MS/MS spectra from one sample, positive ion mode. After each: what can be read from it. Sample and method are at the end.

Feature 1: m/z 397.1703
351.1696 (100)[C21H23N2O3+ (CH2O2 lost)] 190.0854 (97)[C11H12NO2+] 352.1742 (28) 118.0648 (24)[C8H8N+] 164.0699 (17)[C9H10NO2+] 191.0886 (12) 131.0718 (8)[C6H11O3+] 144.0794 (7)[C10H10N+] 117.0686 (7)[C9H9+] 133.9691 (6) 115.9579 (6) 91.0544 (5)[C7H7+] 146.0942 (4)
-> [M+H]+ of C22H24N2O5: Benazeprilat, O=C(O)CN1C(=O)C(NC(CCc2ccccc2)C(=O)O)CCc2ccccc21, or an isomer much like it. Likely class: Carboxylic acids and derivatives. Confidence 0.98. RT = 99 s.
Chance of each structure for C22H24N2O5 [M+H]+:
- Benazeprilat, O=C(O)CN1C(=O)C(NC(CCc2ccccc2)C(=O)O)CCc2ccccc21 49%
- other 51%

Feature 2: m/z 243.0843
198.0659 (100)[C11H8N3O+ (CH3NO lost)] 172.0871 (94)[C10H10N3+ (C2HNO2 lost)] 216.0766 (82)[C11H10N3O2+ (HCN lost)] 243.0868 (55)[precursor] 170.0702 (28)[C10H8N3+ (C2H3NO2 lost)] 145.0746 (27)[C9H9N2+ (C3H2N2O2 lost)] 130.0650 (24)[C9H8N+ (C3H3N3O2 lost)] 173.0902 (15) 217.0800 (12) 200.0811 (11)[C11H10N3O+ (HNCO lost)] 199.0691 (11) 103.0532 (8)[C8H7+ (C4H4N4O2 lost)] 157.0621 (7) 118.0640 (6)[C8H8N+ (C4H3N3O2 lost)]
-> lumichrome, Cc1cc2nc3[nH]c(=O)[nH]c(=O)c3nc2cc1C; C12H10N4O2, [M+H]+. No standard was run. Likely class: Pteridines and derivatives. Confidence 0.93. RT = 105 s.
Chance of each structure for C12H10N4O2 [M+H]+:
- lumichrome, Cc1cc2nc3[nH]c(=O)[nH]c(=O)c3nc2cc1C 93%
- other 7%

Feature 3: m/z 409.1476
208.0600 (100)[C10H10NO4+] 206.0361 (93)[C11H9ClNO+] 220.0517 (65)[C12H11ClNO+ (C8H15NO4 lost)] 238.0622 (55)[C12H13ClNO2+ (C8H13NO3 lost)] 334.0833 (49)[C17H17ClNO4+ (C3H9NO lost)] 170.0597 (41) 165.0093 (30)[C9H6ClO+] 208.0345 (27)[C7H11ClNO4+] 248.0476 (25)[C13H11ClNO2+ (C7H15NO3 lost)] 260.0473 (25)[C14H11ClNO2+ (C6H15NO3 lost)] 294.0879 (24)[C15H17ClNO3+ (C5H9NO2 lost)] 232.0517 (17)[C13H11ClNO+ (C7H15NO4 lost)] 377.1257 (17)[C19H22ClN2O4+ (CH4O lost)] 178.0415 (16)[C10H9ClN+]
-> [M+H]+ of C20H25ClN2O5: amlodipine, CCOC(=O)C1=C(COCCN)NC(C)=C(C(=O)OC)C1c1ccccc1Cl, or an isomer much like it. Confidence 0.97. RT = 179 s.
Chance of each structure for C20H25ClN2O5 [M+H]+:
- amlodipine, CCOC(=O)C1=C(COCCN)NC(C)=C(C(=O)OC)C1c1ccccc1Cl 49%
- other 51%

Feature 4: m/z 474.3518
414.3360 (100)[C27H44NO2+ (C2H4O2 lost)] 273.2211 (96)[C19H29O+] 255.2103 (30)[C19H27+] 415.3384 (30) 161.1316 (29)[C12H17+] 385.3092 (28)[C26H41O2+ (C3H7NO2 lost)] 474.3571 (26)[precursor] 274.2239 (20) 396.3253 (18)[C27H42NO+ (C2H6O3 lost)] 149.0947 (18)[C10H13O+] 456.3455 (11)[C29H46NO3+ (H2O lost)] 163.1114 (11)[C11H15O+] 386.3127 (7) 131.0844 (7)[C10H11+]
-> Ion formula C29H48NO4+; adduct and structure open. Likely class: Steroids and steroid derivatives. Confidence 0.99. RT = 208 s

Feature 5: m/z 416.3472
416.3511 (100)[precursor] 273.2206 (19)[C19H29O+ (C8H17NO lost)] 161.1314 (19)[C12H17+] 398.3401 (18)[C27H44NO+ (H2O lost)] 255.2100 (16)[C19H27+ (C8H19NO2 lost)] 399.3438 (5) 274.2238 (4) 256.2133 (3) 147.1156 (3)[C11H15+] 159.1153 (2)[C12H15+] 162.1350 (2) 126.1264 (2)[C8H16N+] 173.1320 (2)[C13H17+] 114.0904 (2)[C6H12NO+]
-> [M+H]+ of C27H45NO2: Tomatidine, CC1CCC2(NC1)OC1CC3C4CCC5CC(O)CCC5(C)C4CCC3(C)C1C2C, or an isomer much like it. Likely class: Steroids and steroid derivatives. Confidence 0.98. RT = 209 s.
Chance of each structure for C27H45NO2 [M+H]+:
- Tomatidine, CC1CCC2(NC1)OC1CC3C4CCC5CC(O)CCC5(C)C4CCC3(C)C1C2C 45%
- other 55%

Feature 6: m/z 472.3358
271.2039 (100)[C19H27O+] 412.3193 (89)[C27H42NO2+ (C2H4O2 lost)] 383.2948 (27)[C26H39O2+ (C3H7NO2 lost)] 149.0955 (24)[C10H13O+] 413.3208 (23) 472.3362 (23)[precursor] 161.1308 (22)[C12H17+] 394.3120 (19)[C27H40NO+ (C2H6O3 lost)] 272.2072 (17) 414.3323 (8)[C27H44NO2+ (C2H2O2 lost)] 454.3306 (8)[C29H44NO3+ (H2O lost)] 121.0972 (7) 253.1974 (7)[C19H25+] 273.2170 (7)
-> Ion formula C29H46NO4+; adduct and structure open. Likely class: Steroids and steroid derivatives. Confidence 0.99. RT = 223 s

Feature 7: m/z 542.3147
483.2487 (100)[C23H41NaO7P+ (C3H9N lost)] 104.1056 (34)[C5H14NO+] 484.2516 (27) 146.9806 (22)[C2H5NaO4P+] 337.2737 (19) 184.0728 (11) 542.3174 (9)[precursor] 485.2555 (4) 105.1075 (4)
-> Ion C26H50NNaO7P+, likely [M+Na]+ of C26H50NO7P; structure open. Likely class: Glycerophospholipids. Confidence 0.99. RT = 315 s

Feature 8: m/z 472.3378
412.3217 (100)[C27H42NO2+ (C2H4O2 lost)] 255.2094 (87)[C19H27+] 472.3402 (50)[precursor] 449.1965 (50) 313.2738 (48)[C19H37O3+ (C10H9NO lost)] 165.0904 (48)[C10H13O2+] 308.9449 (47) 365.2805 (35)[C26H37O+ (C3H9NO3 lost)] 394.3079 (34)[C27H40NO+ (C2H6O3 lost)] 413.3230 (28) 467.2044 (26) 246.9889 (22) 364.9693 (21) 433.2319 (21)
-> Ion formula C29H46NO4+; adduct and structure open. Likely class: Steroids and steroid derivatives. Confidence 0.93. RT = 333 s

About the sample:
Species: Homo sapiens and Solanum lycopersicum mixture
Instrument: maXis
Material: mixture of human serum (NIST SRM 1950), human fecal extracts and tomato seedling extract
Extract: 70/30 methanol/water, SPE Oasis HLB
Serum percent: 0
Data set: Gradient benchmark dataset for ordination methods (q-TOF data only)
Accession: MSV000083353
